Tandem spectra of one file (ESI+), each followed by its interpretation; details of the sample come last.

{"Title": "S1", "ParentMz": 369.2263, "Z": "1+", "productMz": [55.0546, 81.0699, 83.0855, 97.1012, 107.0855, 125.0961, 153.0910, 171.1015, 189.1121, 369.2274], "I": [9, 10, 10, 32, 14, 54, 19, 9, 55, 100], "label": ["C4H7+", "C6H9+", "C6H11+", "C7H13+", "C8H11+", "C8H13O+", "C9H13O2+", "C9H15O3+ loss of C11H18O3", "C9H17O4+ loss of C11H16O2", "C20H33O6+ (precursor)"]}
Interpretation: Ion formula C20H33O6+; adduct and structure open. (p = 1.00). Eluted at 4.7 min.

{"Title": "S2", "ParentMz": 325.2005, "Z": "1+", "productMz": [71.0492, 81.0699, 95.0855, 99.0441, 107.0856, 123.0804, 125.0960, 289.1808, 307.1940, 325.1998], "I": [39, 39, 43, 100, 34, 31, 39, 43, 39, 43], "label": ["C4H7O+", "C6H9+", "C7H11+", "C5H7O2+", "C8H11+", "C8H11O+", "C8H13O+", "C18H25O3+ loss of 2 H2O", "", "C18H29O5+ (precursor)"]}
Interpretation: Ion formula C18H29O5+; adduct and structure open. (p = 1.00). Eluted at 4.7 min.

{"Title": "S3", "ParentMz": 251.1641, "Z": "1+", "productMz": [85.0648, 93.0699, 95.0855, 123.0804, 125.0961, 133.1012, 151.1117, 169.1223, 233.1534, 251.1642], "I": [42, 55, 43, 41, 68, 53, 41, 47, 67, 100], "label": ["C5H9O+ loss of C10H14O2", "C7H9+ loss of C8H14O3", "C7H11+ loss of C8H12O3", "C8H11O+ loss of C7H12O2", "C8H13O+ loss of C7H10O2", "C10H13+ loss of C5H10O3", "C10H15O+ loss of C5H8O2", "C10H17O2+ loss of C5H6O", "C15H21O2+ loss of H2O", "C15H23O3+ (precursor)"]}
Interpretation: Likely formula C15H22O3 ([M+H]+, ion C15H23O3+). (p = 0.85). Eluted at 4.7 min.
Candidates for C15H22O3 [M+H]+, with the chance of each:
- 2-cis,4-trans-xanthoxin, CC(C=CC12OC1(C)CC(O)CC2(C)C)=CC=O, p=0.40
- pentadeca-3,12-diene-2,8,14-trione, CC(=O)C=CCCCC(=O)CCCC=CC(C)=O, p=0.07
- CC(=O)C=CC1C(C2(C)CCC(=O)O2)CC1(C)C, p=0.07
- something else, p=0.46

{"Title": "S4", "ParentMz": 193.0862, "Z": "1+", "productMz": [93.0699, 105.0699, 119.0491, 133.0648, 133.1011, 135.1168, 147.1168, 161.0596, 175.1481, 193.0859], "I": [12, 29, 15, 42, 16, 27, 13, 100, 16, 27], "label": ["C7H9+ loss of C4H4O3", "C8H9+ loss of C3H4O3", "C8H7O+ loss of C3H6O2", "C9H9O+ loss of C2H4O2", "", "", "", "C10H9O2+ loss of CH4O", "", "C11H13O3+ (precursor)"]}
Interpretation: Ion formula C11H13O3+; adduct and structure open. (p = 1.00). Eluted at 4.7 min.

{"Title": "S5", "ParentMz": 356.2793, "Z": "1+", "productMz": [58.0654, 67.0543, 81.0699, 83.0855, 84.0807, 95.0855, 123.1167, 140.1433, 217.1432, 356.2796], "I": [79, 3, 10, 3, 6, 6, 21, 11, 3, 100], "label": ["C3H8N+", "", "C6H9+", "", "C5H10N+", "C7H11+", "C9H15+", "C9H18N+", "", "C20H38NO4+ (precursor)"]}
Interpretation: Ion formula C20H38NO4+; adduct and structure open. (p = 0.97). Eluted at 4.7 min.

{"Title": "S6", "ParentMz": 267.1588, "Z": "1+", "productMz": [81.0699, 95.0855, 111.0440, 121.1012, 139.1117, 209.1170, 231.1380, 249.1485, 249.1848, 267.1579], "I": [14, 14, 100, 17, 15, 27, 15, 23, 19, 45], "label": ["C6H9+ loss of C9H14O4", "C7H11+ loss of C8H12O4", "C6H7O2+ loss of C9H16O2", "C9H13+ loss of C6H10O4", "C9H15O+ loss of C6H8O3", "C12H17O3+ loss of C3H6O", "C15H19O2+ loss of 2 H2O", "C15H21O3+ loss of H2O", "", "C15H23O4+ (precursor)"]}
Interpretation: Ion formula C15H23O4+; adduct and structure open. (p = 1.00). Eluted at 4.7 min.

{"Title": "S7", "ParentMz": 183.1015, "Z": "1+", "productMz": [95.0491, 95.0855, 113.9636, 123.0440, 123.0803, 125.0597, 137.0961, 155.0702, 165.0909, 183.1013], "I": [49, 29, 39, 100, 37, 43, 29, 43, 58, 35], "label": ["C6H7O+ loss of C4H8O2", "C7H11+ loss of C3H4O3", "", "C7H7O2+ loss of C3H8O", "C8H11O+ loss of C2H4O2", "C7H9O2+ loss of C3H6O", "C9H13O+ loss of CH2O2", "C8H11O3+ loss of C2H4", "C10H13O2+ loss of H2O", "C10H15O3+ (precursor)"]}
Interpretation: Ion formula C10H15O3+; adduct and structure open. (p = 1.00). Eluted at 4.7 min.

{"Title": "S8", "ParentMz": 320.2068, "Z": "1+", "productMz": [58.0654, 91.0542, 101.0597, 111.0440, 129.0545, 139.1117, 147.0651, 157.1222, 228.2322, 303.1803], "I": [32, 100, 41, 51, 53, 55, 48, 55, 43, 31], "label": ["", "C7H7+", "C5H9O2+", "C6H7O2+", "C6H9O3+ loss of C9H21NO3", "C9H15O+ loss of C6H15NO5", "C6H11O4+ loss of C9H19NO2", "C9H17O2+ loss of C6H13NO4", "", "C15H27O6+ loss of NH3"]}
Interpretation: Ion formula C15H30NO6+; adduct and structure open. (p = 1.00). Eluted at 4.7 min.

{"Title": "S9", "ParentMz": 285.1693, "Z": "1+", "productMz": [69.0699, 81.0699, 83.0491, 95.0855, 101.0597, 111.0440, 121.1011, 129.0546, 139.1117, 253.0857], "I": [34, 45, 30, 42, 85, 100, 38, 67, 74, 47], "label": ["C5H9+", "C6H9+", "C5H7O+", "C7H11+ loss of C8H14O5", "C5H9O2+ loss of C10H16O3", "C6H7O2+ loss of C9H18O3", "C9H13+ loss of C6H12O5", "C6H9O3+ loss of C9H16O2", "C9H15O+ loss of C6H10O4", ""]}
Interpretation: Ion formula C15H25O5+; adduct and structure open. (p = 0.99). Eluted at 4.8 min.

{"Title": "S10", "ParentMz": 450.2699, "Z": "1+", "productMz": [97.1012, 125.0961, 171.1015, 189.1122, 227.1277, 228.1313, 245.1383, 246.1417, 397.2220, 415.2326], "I": [19, 37, 12, 50, 73, 6, 100, 8, 15, 38], "label": ["C7H13+", "C8H13O+", "C9H15O3+", "C9H17O4+", "C12H19O4+", "", "C12H21O5+", "", "C21H33O7+ loss of 2 H2O + NH3", "C21H35O8+ loss of H2O + NH3"]}
Interpretation: Tentative composition C21H40NO9+. Eluted at 4.8 min.

{"Title": "S11", "ParentMz": 433.2427, "Z": "1+", "productMz": [83.0855, 97.1012, 107.0855, 125.0961, 171.1015, 189.1122, 227.1277, 245.1383, 397.2221, 415.2328], "I": [12, 42, 11, 69, 14, 77, 94, 100, 17, 38], "label": ["C6H11+", "C7H13+", "C8H11+", "C8H13O+", "C9H15O3+", "C9H17O4+", "C12H19O4+", "C12H21O5+ loss of C9H16O4", "C21H33O7+ loss of 2 H2O", "C21H35O8+ loss of H2O"]}
Interpretation: Tentative composition C21H37O9+. Eluted at 4.8 min.

{"Title": "S12", "ParentMz": 415.2325, "Z": "1+", "productMz": [55.0546, 83.0855, 97.1012, 107.0855, 125.0961, 171.1014, 189.1121, 227.1277, 397.2220, 415.2327], "I": [17, 25, 78, 19, 100, 11, 76, 40, 10, 67], "label": ["C4H7+", "C6H11+", "C7H13+", "C8H11+", "C8H13O+", "C9H15O3+", "C9H17O4+", "C12H19O4+ loss of C9H16O4", "C21H33O7+ loss of H2O", "C21H35O8+ (precursor)"]}
Interpretation: Ion formula C21H35O8+; adduct and structure open. (p = 0.94). Eluted at 4.8 min.

{"Title": "S13", "ParentMz": 158.1540, "Z": "1+", "productMz": [57.0702, 88.0757, 95.0855, 97.0648, 102.0914, 112.0757, 125.0025, 131.0856, 141.0910, 158.1539], "I": [5, 4, 4, 5, 21, 2, 4, 2, 3, 100], "label": ["C4H9+ loss of C5H11NO", "C4H10NO+ loss of C5H10", "C7H11+ loss of C2H9NO", "", "C5H12NO+ loss of C4H8", "", "", "", "", "C9H20NO+ (precursor)"]}
Interpretation: Likely formula C9H19NO ([M+H]+, ion C9H20NO+). (p = 0.90). Eluted at 4.8 min.

{"Title": "S14", "ParentMz": 289.2010, "Z": "1+", "productMz": [55.0546, 57.0702, 69.0700, 83.0855, 101.0597, 111.0441, 129.0546, 147.0651, 253.1797, 271.1909], "I": [17, 15, 97, 45, 100, 61, 80, 79, 47, 21], "label": ["C4H7+", "C4H9+", "C5H9+", "C6H11+", "C5H9O2+ loss of C10H20O3", "C6H7O2+ loss of C9H22O3", "C6H9O3+ loss of C9H20O2", "C6H11O4+ loss of C9H18O", "C15H25O3+ loss of 2 H2O", "C15H27O4+ loss of H2O"]}
Interpretation: Likely formula C15H28O5 ([M+H]+, ion C15H29O5+). (p = 0.99). Eluted at 4.8 min.
Candidates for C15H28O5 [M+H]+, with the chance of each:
- 6-(9-hydroxynonoxy)-6-oxohexanoic acid, O=C(O)CCCCC(=O)OCCCCCCCCCO, p=0.25
- something else, p=0.75

{"Title": "S15", "ParentMz": 286.2740, "Z": "1+", "productMz": [55.0545, 81.0698, 83.0490, 87.0440, 101.0597, 113.0596, 146.1174, 186.2215, 187.2250, 286.2737], "I": [2, 1, 2, 1, 11, 2, 1, 10, 1, 100], "label": ["C4H7+", "C6H9+", "C5H7O+", "C4H7O2+ loss of C13H29N", "C5H9O2+ loss of C12H27N", "C6H9O2+ loss of C11H27N", "C7H16NO2+ loss of C10H20", "C12H28N+ loss of C5H8O2", "", "C17H36NO2+ (precursor)"]}
Interpretation: Likely formula C17H36NO2 ([M]+, ion C17H36NO2+). (p = 0.87). Eluted at 4.9 min.
Candidates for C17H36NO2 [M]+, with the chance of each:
- CCCCCCCCCC[N+](C)(C)CCCCC(=O)O (in silico), p=0.19
- something else, p=0.81

{"Title": "S16", "ParentMz": 483.3528, "Z": "1+", "productMz": [57.0338, 59.0494, 99.0804, 111.0441, 115.0753, 117.0910, 123.0416, 175.1328, 233.1746, 321.1097], "I": [7, 100, 2, 3, 4, 39, 3, 13, 3, 5], "label": ["C3H5O+", "C3H7O+", "C6H11O+", "", "C6H11O2+", "C6H13O2+", "", "C9H19O3+", "C12H25O4+", ""]}
Interpretation: C24H50O9, seen as [M+H]+. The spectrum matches PPG (8), CC(COC(C)COC(C)COC(C)COC(C)CO)OCC(C)OCC(C)OCC(C)O (MSI level 2). A positional isomer or stereoisomer could give the same spectrum. Eluted at 4.9 min.

{"Title": "S17", "ParentMz": 228.1957, "Z": "1+", "productMz": [67.0543, 81.0699, 83.0855, 95.0855, 97.1011, 109.1011, 133.1011, 175.1480, 193.1587, 228.1959], "I": [32, 45, 50, 100, 42, 84, 24, 87, 46, 27], "label": ["C5H7+ loss of C8H19NO2", "C6H9+ loss of C7H17NO2", "C6H11+ loss of C7H15NO2", "C7H11+ loss of C6H15NO2", "C7H13+ loss of C6H13NO2", "C8H13+ loss of C5H13NO2", "C10H13+ loss of C3H13NO2", "C13H19+ loss of 2 H2O + NH3", "C13H21O+ loss of H2O + NH3", "C13H26NO2+ (precursor)"]}
Interpretation: Ion formula C13H26NO2+; adduct and structure open. (p = 1.00). Eluted at 4.9 min.

{"Title": "S18", "ParentMz": 258.2061, "Z": "1+", "productMz": [69.0699, 81.0699, 83.0855, 95.0855, 121.1012, 177.1637, 194.1904, 240.1957, 241.1223, 241.1995], "I": [6, 8, 6, 13, 8, 9, 17, 100, 15, 8], "label": ["C5H9+ loss of C9H19NO3", "C6H9+ loss of C8H19NO3", "C6H11+ loss of C8H17NO3", "C7H11+ loss of C7H17NO3", "C9H13+ loss of C5H15NO3", "C13H21+ loss of CH7NO3", "C13H24N+ loss of CH2O2 + H2O", "C14H26NO2+ loss of H2O", "", ""]}
Interpretation: Likely formula C14H27NO3 ([M+H]+, ion C14H28NO3+). Class: Fatty Acyls. (p = 0.96). Eluted at 4.9 min.
Candidates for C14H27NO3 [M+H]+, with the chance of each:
- 14-amino-14-oxotetradecanoic acid, NC(=O)CCCCCCCCCCCCC(=O)O (in silico), p=0.12
- 14-amino-7-oxotetradecanoic acid, NCCCCCCCC(=O)CCCCCC(=O)O, p=0.06
- something else, p=0.82

{"Title": "S19", "ParentMz": 253.1798, "Z": "1+", "productMz": [69.0700, 81.0699, 95.0855, 107.0855, 109.0647, 109.1011, 111.0440, 211.1325, 235.1691, 253.1794], "I": [21, 33, 36, 25, 24, 21, 33, 66, 86, 100], "label": ["C5H9+ loss of C10H16O3", "C6H9+ loss of C9H16O3", "C7H11+ loss of C8H14O3", "C8H11+ loss of C7H14O3", "C7H9O+ loss of C8H16O2", "C8H13+ loss of C7H12O3", "C6H7O2+ loss of C9H18O", "C12H19O3+ loss of C3H6", "C15H23O2+ loss of H2O", "C15H25O3+ (precursor)"]}
Interpretation: Ion formula C15H25O3+; adduct and structure open. (p = 1.00). Eluted at 5.0 min.

{"Title": "S20", "ParentMz": 285.2060, "Z": "1+", "productMz": [81.0699, 95.0855, 107.0855, 109.1012, 121.1012, 125.0961, 155.1065, 203.1795, 249.1850, 253.0859], "I": [48, 100, 38, 54, 52, 42, 91, 51, 56, 37], "label": ["C6H9+", "C7H11+ loss of C9H18O4", "C8H11+ loss of C8H18O4", "C8H13+ loss of C8H16O4", "C9H13+ loss of C7H16O4", "C8H13O+ loss of C8H16O3", "C9H15O2+ loss of C7H14O2", "C15H23+ loss of CH6O4", "C16H25O2+ loss of 2 H2O", ""]}
Interpretation: Level 4: C16H28O4 | [M+H]+. Eluted at 5.0 min.

{"Title": "S21", "ParentMz": 429.2476, "Z": "1+", "productMz": [81.0699, 97.1012, 121.1011, 125.0961, 139.1118, 189.1121, 203.1276, 227.1276, 241.1431, 429.2486], "I": [30, 61, 39, 75, 57, 50, 47, 28, 28, 100], "label": ["C6H9+", "C7H13+", "C9H13+", "C8H13O+", "C9H15O+", "C9H17O4+", "C10H19O4+", "C12H19O4+", "C13H21O4+ loss of C9H16O4", "C22H37O8+ (precursor)"]}
Interpretation: Ion formula C22H37O8+; adduct and structure open. (p = 0.98). Eluted at 5.0 min.

{"Title": "S22", "ParentMz": 283.1902, "Z": "1+", "productMz": [81.0699, 95.0855, 99.0440, 107.0855, 109.1011, 111.0440, 127.1117, 247.1694, 265.1806, 283.1901], "I": [62, 78, 48, 45, 45, 49, 42, 56, 100, 54], "label": ["C6H9+", "C7H11+ loss of C9H16O4", "C5H7O2+ loss of C11H20O2", "C8H11+ loss of C8H16O4", "C8H13+ loss of C8H14O4", "C6H7O2+ loss of C10H20O2", "C8H15O+ loss of C8H12O3", "C16H23O2+ loss of 2 H2O", "C16H25O3+ loss of H2O", "C16H27O4+ (precursor)"]}
Interpretation: Ion formula C16H27O4+; adduct and structure open. (p = 0.99). Eluted at 5.0 min.

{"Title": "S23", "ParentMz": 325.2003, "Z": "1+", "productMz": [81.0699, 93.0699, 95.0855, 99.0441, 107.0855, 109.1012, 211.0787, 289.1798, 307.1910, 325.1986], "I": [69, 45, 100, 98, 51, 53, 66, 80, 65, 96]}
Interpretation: No annotation. Eluted at 5.0 min.

{"Title": "S24", "ParentMz": 334.2223, "Z": "1+", "productMz": [101.0597, 111.0440, 129.0546, 135.1168, 147.0651, 153.1273, 171.1378, 281.1746, 299.1852, 317.1961], "I": [73, 100, 95, 46, 88, 78, 85, 31, 47, 21], "label": ["C5H9O2+", "C6H7O2+", "C6H9O3+", "C10H15+ loss of C6H17NO6", "C6H11O4+ loss of C10H21NO2", "C10H17O+ loss of C6H15NO5", "C10H19O2+ loss of C6H13NO4", "C16H25O4+ loss of 2 H2O + NH3", "C16H27O5+ loss of H2O + NH3", "C16H29O6+ loss of NH3"]}
Interpretation: Likely formula C16H28O6 ([M+NH4]+, ion C16H32NO6+). (p = 0.99). Eluted at 5.0 min.
Candidates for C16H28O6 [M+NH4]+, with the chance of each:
- O=C(O)CCCCCCCCCOC(=O)CCCCC(=O)O (in silico), p=0.17
- something else, p=0.83

{"Title": "S25", "ParentMz": 299.1850, "Z": "1+", "productMz": [55.0545, 69.0699, 83.0490, 101.0597, 111.0440, 129.0545, 135.1167, 147.0650, 153.1272, 171.1378], "I": [16, 20, 20, 80, 100, 58, 38, 27, 44, 12], "label": ["C4H7+", "C5H9+", "C5H7O+", "C5H9O2+ loss of C11H18O3", "C6H7O2+ loss of C10H20O3", "C6H9O3+ loss of C10H18O2", "C10H15+ loss of C6H12O5", "C6H11O4+ loss of C10H16O", "C10H17O+ loss of C6H10O4", "C10H19O2+ loss of C6H8O3"]}
Interpretation: Ion formula C16H27O5+; adduct and structure open. (p = 1.00). Eluted at 5.1 min.

{"Title": "S26", "ParentMz": 311.2215, "Z": "1+", "productMz": [81.0699, 93.0698, 95.0854, 99.0804, 107.0854, 109.1012, 123.0803, 125.0960, 275.2004, 293.2112], "I": [60, 48, 75, 49, 47, 57, 48, 44, 86, 100], "label": ["C6H9+", "C7H9+", "C7H11+", "C6H11O+", "C8H11+", "C8H13+", "C8H11O+ loss of C10H20O3", "C8H13O+ loss of C10H18O3", "C18H27O2+ loss of 2 H2O", "C18H29O3+ loss of H2O"]}
Interpretation: Ion formula C18H31O4+; adduct and structure open. (p = 1.00). Eluted at 5.1 min.

{"Title": "S27", "ParentMz": 439.2300, "Z": "1+", "productMz": [59.0494, 95.0854, 109.1012, 125.0960, 171.1378, 195.0994, 211.0941, 251.1253, 267.1200, 439.2292], "I": [3, 4, 4, 4, 12, 5, 8, 5, 5, 100], "label": ["C3H7O+", "C7H11+", "C8H13+", "C8H13O+", "C10H19O2+", "C9H16NaO3+", "C9H16NaO4+", "C12H20NaO4+ loss of C9H16O4", "C12H20NaO5+ loss of C9H16O3", "C21H36NaO8+ (precursor)"]}
Interpretation: Likely formula C21H36O8 ([M+Na]+, ion C21H36NaO8+). (p = 0.94). Eluted at 5.1 min.

{"Title": "S28", "ParentMz": 365.2770, "Z": "1+", "productMz": [95.0854, 126.0525, 240.2320, 241.2353, 262.2140, 263.2174, 303.2404, 307.2717, 308.2751, 365.2770], "I": [1, 45, 24, 2, 36, 3, 1, 47, 5, 100], "label": ["", "C4H9NNaO2+", "C15H30NO+ loss of C4H8NNaO2", "", "C15H29NNaO+ loss of C4H9NO2", "", "", "C17H36N2NaO+ loss of C2H2O2", "", "C19H38N2NaO3+ (precursor)"]}
Interpretation: Lauramidopropyl betaine, CCCCCCCCCCCC(=O)NCCC[N+](C)(C)CC(=O)[O-] or a close isomer (C19H38N2O3, [M+Na]+). (p = 0.93). Eluted at 5.1 min.
Candidates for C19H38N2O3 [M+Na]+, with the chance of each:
- Lauramidopropyl betaine, CCCCCCCCCCCC(=O)NCCC[N+](C)(C)CC(=O)[O-], p=0.93
- something else, p=0.07

{"Title": "S29", "ParentMz": 317.1953, "Z": "1+", "productMz": [91.0542, 101.0597, 111.0440, 129.0545, 135.1168, 147.0651, 153.1273, 171.1378, 226.2163, 281.1754], "I": [73, 81, 100, 94, 45, 64, 71, 56, 49, 21], "label": ["C7H7+", "C5H9O2+", "C6H7O2+", "C6H9O3+ loss of C10H20O3", "C10H15+ loss of C6H14O6", "C6H11O4+ loss of C10H18O2", "C10H17O+ loss of C6H12O5", "C10H19O2+ loss of C6H10O4", "", "C16H25O4+ loss of 2 H2O"]}
Interpretation: Likely formula C16H28O6 ([M+H]+, ion C16H29O6+). (p = 0.96). Eluted at 5.1 min.

{"Title": "S30", "ParentMz": 329.2796, "Z": "1+", "productMz": [84.0807, 85.0839, 129.1021, 130.0862, 147.1126, 240.2320, 266.2476, 311.1635, 329.2794], "I": [100, 3, 3, 12, 8, 6, 18, 2, 36], "label": ["C5H10N+", "", "C6H13N2O+", "C6H12NO2+ loss of C12H25NO", "C6H15N2O2+ loss of C12H22O", "", "C17H32NO+ loss of CH5NO2", "", "C18H37N2O3+ (precursor)"]}
Interpretation: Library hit: Lauroyl Lysine; C18H36N2O3; [M+H]+; CCCCCCCCCCCC(=O)NCCCCC(N)C(=O)O. The spectrum does not place double bonds or branches. Eluted at 5.1 min.

{"Title": "S31", "ParentMz": 395.2783, "Z": "1+", "productMz": [95.0855, 107.0855, 109.1012, 125.0960, 127.1116, 155.1065, 165.1272, 221.1533, 359.2582, 377.2695], "I": [17, 22, 15, 100, 26, 21, 16, 15, 19, 25], "label": ["C7H11+", "C8H11+", "C8H13+", "C8H13O+", "C8H15O+", "C9H15O2+", "C11H17O+", "C14H21O2+ loss of C9H18O3", "C23H35O3+ loss of 2 H2O", "C23H37O4+ loss of H2O"]}
Interpretation: Ion formula C23H39O5+; adduct and structure open. (p = 0.98). Eluted at 5.2 min.

{"Title": "S32", "ParentMz": 541.3956, "Z": "1+", "productMz": [57.0338, 59.0494, 99.0804, 115.0753, 117.0909, 125.0960, 175.1327, 233.1743, 409.0916], "I": [7, 100, 3, 4, 38, 3, 11, 3, 2], "label": ["C3H5O+", "C3H7O+", "C6H11O+", "C6H11O2+", "C6H13O2+", "", "C9H19O3+", "C12H25O4+", ""]}
Interpretation: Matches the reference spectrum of PPG (9). Formula C27H56O10, ion [M+H]+, structure C(C)(COC(C)COC(C)COC(C)COC(C)COC(C)COC(C)COC(C)CO)OCC(C)O. Eluted at 5.2 min.

{"Title": "S33", "ParentMz": 227.1274, "Z": "1+", "productMz": [95.0855, 97.1011, 107.0855, 109.1011, 125.0960, 167.0702, 187.1803, 189.1120, 209.1528, 227.1267], "I": [15, 23, 14, 26, 38, 22, 13, 21, 19, 100], "label": ["C7H11+ loss of C5H8O4", "C7H13+ loss of C5H6O4", "C8H11+ loss of C4H8O4", "C8H13+ loss of C4H6O4", "C8H13O+ loss of C4H6O3", "C9H11O3+ loss of C3H8O", "", "C9H17O4+ loss of C3H2", "", "C12H19O4+ (precursor)"]}
Interpretation: Ion formula C12H19O4+; adduct and structure open. (p = 0.99). Eluted at 5.2 min.

{"Title": "S34", "ParentMz": 558.4208, "Z": "1+", "productMz": [57.0338, 59.0494, 99.0804, 115.0753, 117.0909, 175.1327, 233.1745, 291.2164, 541.3944], "I": [7, 100, 3, 4, 48, 20, 8, 2, 2], "label": ["C3H5O+", "C3H7O+", "", "C6H11O2+", "C6H13O2+", "C9H19O3+", "C12H25O4+", "", ""]}
Interpretation: Best structure, with high confidence: PPG (9), CC(O)COC(C)COC(C)COC(C)COC(C)COC(C)COC(C)COC(C)COC(C)CO (C27H56O10, [M+NH4]+). (p = 0.97). Eluted at 5.2 min.
Candidates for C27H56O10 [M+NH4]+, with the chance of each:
- PPG (9), CC(O)COC(C)COC(C)COC(C)COC(C)COC(C)COC(C)COC(C)COC(C)CO, p=0.97
- something else, p=0.03

{"Title": "S35", "ParentMz": 272.2217, "Z": "1+", "productMz": [69.0699, 81.0699, 83.0855, 95.0854, 109.1012, 208.2058, 240.2320, 254.2112, 255.1380, 255.2152], "I": [9, 9, 8, 14, 11, 14, 12, 100, 10, 9], "label": ["C5H9+", "C6H9+ loss of C9H21NO3", "C6H11+ loss of C9H19NO3", "C7H11+ loss of C8H19NO3", "C8H13+ loss of C7H17NO3", "C14H26N+ loss of CH2O2 + H2O", "", "C15H28NO2+ loss of H2O", "", ""]}
Interpretation: Likely formula C15H29NO3 ([M+H]+, ion C15H30NO3+). (p = 0.95). Eluted at 5.2 min.
Candidates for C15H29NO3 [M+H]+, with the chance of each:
- 15-amino-15-oxopentadecanoic acid, NC(=O)CCCCCCCCCCCCCC(=O)O (in silico), p=0.16
- something else, p=0.84

{"Title": "S36", "ParentMz": 239.1640, "Z": "1+", "productMz": [81.0699, 95.0855, 105.0335, 107.0855, 161.1324, 163.0752, 185.1324, 203.1430, 221.1534, 239.1645], "I": [27, 31, 39, 24, 42, 45, 37, 52, 100, 26], "label": ["C6H9+ loss of C8H14O3", "C7H11+ loss of C7H12O3", "C7H5O+ loss of C7H18O2", "C8H11+ loss of C6H12O3", "C12H17+ loss of C2H6O3", "", "C14H17+ loss of 3 H2O", "C14H19O+ loss of 2 H2O", "C14H21O2+ loss of H2O", "C14H23O3+ (precursor)"]}
Interpretation: Likely formula C14H22O3 ([M+H]+, ion C14H23O3+). (p = 0.89). Eluted at 5.3 min.

{"Title": "S37", "ParentMz": 309.1482, "Z": "1+", "productMz": [107.0491, 133.0647, 137.0596, 161.0595, 162.0673, 185.0960, 235.0751, 267.1013, 277.1219, 309.1500], "I": [37, 41, 48, 31, 50, 18, 34, 18, 18, 100], "label": ["C7H7O+", "C9H9O+ loss of C11H12O2", "C8H9O2+ loss of C12H12O", "C10H9O2+ loss of C10H12O", "C10H10O2+•", "C13H13O+ loss of C7H8O2", "C16H11O2+ loss of C4H10O", "C17H15O3+ loss of C3H6", "C19H17O2+ loss of CH4O", "C20H21O3+ (precursor)"]}
Interpretation: Ion formula C20H21O3+; adduct and structure open. (p = 0.98). Eluted at 5.3 min.

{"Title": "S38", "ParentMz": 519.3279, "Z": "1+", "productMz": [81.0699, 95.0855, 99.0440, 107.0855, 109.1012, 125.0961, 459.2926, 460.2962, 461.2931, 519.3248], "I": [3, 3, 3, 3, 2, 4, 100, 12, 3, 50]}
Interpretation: No confident match or formula. Eluted at 5.3 min.

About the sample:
Source given for the study: built environment
MS platform: Q Exactive
This injection: extract: 50% ethanol; method: C18 positive ESI Q Exactive Plus; material: metal surface swab; surface location: building_door_handle; setting: teaching building
Dataset: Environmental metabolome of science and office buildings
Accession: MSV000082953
